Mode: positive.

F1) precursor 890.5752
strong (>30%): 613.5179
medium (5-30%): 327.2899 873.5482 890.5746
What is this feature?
[M+NH4]+ of PI 37:4, C46H81O13P (rule-based lipid annotation). tR 5.7 min.
Peak assignments: 890.5746: precursor; 873.5482: C46H82O13P+; 613.5179: C40H69O4+; 327.2899: C20H39O3+

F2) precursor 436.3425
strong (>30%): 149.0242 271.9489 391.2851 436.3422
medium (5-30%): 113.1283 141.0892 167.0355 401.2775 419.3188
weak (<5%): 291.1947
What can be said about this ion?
Ion C26H46NO4+, likely [M+NH4]+ of C26H42O4; structure open. tR 2.7 min.
Peak assignments: 436.3422: precursor; 419.3188: C26H43O4+; 391.2851: C24H39O4+; 291.1947: C18H27O3+; 149.0242: C8H5O3+

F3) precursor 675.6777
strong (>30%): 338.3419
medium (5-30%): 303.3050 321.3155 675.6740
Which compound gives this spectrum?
Composition C44H87N2O2+; not identified further. tR 4.5 min.
Peak assignments: 675.6740: precursor; 338.3419: C22H44NO+; 321.3155: C22H41O+; 303.3050: C22H39+

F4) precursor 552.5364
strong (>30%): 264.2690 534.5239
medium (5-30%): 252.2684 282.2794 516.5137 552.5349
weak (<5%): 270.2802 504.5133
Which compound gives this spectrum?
Cer 18:1;O2/17:0, C35H69NO3, [M+H]+; ceramide by its class-specific fragments. Double-bond positions are not determined. tR 7.1 min.
Peak assignments: 552.5349: precursor; 534.5239: C35H68NO2+; 516.5137: C35H66NO+; 504.5133: C34H66NO+; 282.2794: C18H36NO+; 264.2690: C18H34N+; 252.2684: C17H34N+

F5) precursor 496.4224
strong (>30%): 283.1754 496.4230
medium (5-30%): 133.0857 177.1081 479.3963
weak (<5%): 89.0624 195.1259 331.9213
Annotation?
Ion C26H58NO7+, likely [M+NH4]+ of C26H54O7; structure open. tR 2.4 min.
Peak assignments: 496.4230: precursor; 479.3963: C26H55O7+; 283.1754: C12H27O7+
Candidates for C26H54O7 [M+NH4]+, with the chance of each: 3,6,9,12,15,18-Hexaoxadotriacontan-1-ol, CCCCCCCCCCCCCCOCCOCCOCCOCCOCCOCCO 0.30; CCCCCCCCCCCCC(C)OCCOCCOCCOCCOCCOCCO (in silico) 0.07; none of these 0.63

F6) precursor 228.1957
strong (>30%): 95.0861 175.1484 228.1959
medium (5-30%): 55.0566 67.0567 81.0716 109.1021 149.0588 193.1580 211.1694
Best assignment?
Composition C13H26NO2+; not identified further. tR 18.2 min.
Peak assignments: 228.1959: precursor; 211.1694: C13H23O2+; 193.1580: C13H21O+; 175.1484: C13H19+; 109.1021: C8H13+; 95.0861: C7H11+

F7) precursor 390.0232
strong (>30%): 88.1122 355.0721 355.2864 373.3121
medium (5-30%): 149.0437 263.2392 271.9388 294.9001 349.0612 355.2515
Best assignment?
No annotation. tR 14.6 min.

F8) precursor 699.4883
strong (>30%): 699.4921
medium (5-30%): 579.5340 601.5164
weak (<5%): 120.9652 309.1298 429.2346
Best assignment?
Ion C37H73NaO8P+, likely [M+Na]+ of C37H73O8P; structure open. tR 13.6 min.
Peak assignments: 699.4921: precursor; 601.5164: C37H70NaO4+; 579.5340: C35H72NaO4+

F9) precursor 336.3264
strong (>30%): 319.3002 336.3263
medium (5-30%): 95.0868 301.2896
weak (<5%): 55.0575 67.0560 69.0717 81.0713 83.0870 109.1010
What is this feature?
Composition C22H42NO+; not identified further. tR 4.0 min.
Peak assignments: 336.3263: precursor; 319.3002: C22H39O+; 301.2896: C22H37+; 109.1010: C8H13+

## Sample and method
Sample: material: lipid standards; run type: standard; method: reversed phase LC-QTOF
Data set: Metabolomics Workbench ST000758 - GNPS - Effects of caloric restriction in HCR/LCR rats
Accession: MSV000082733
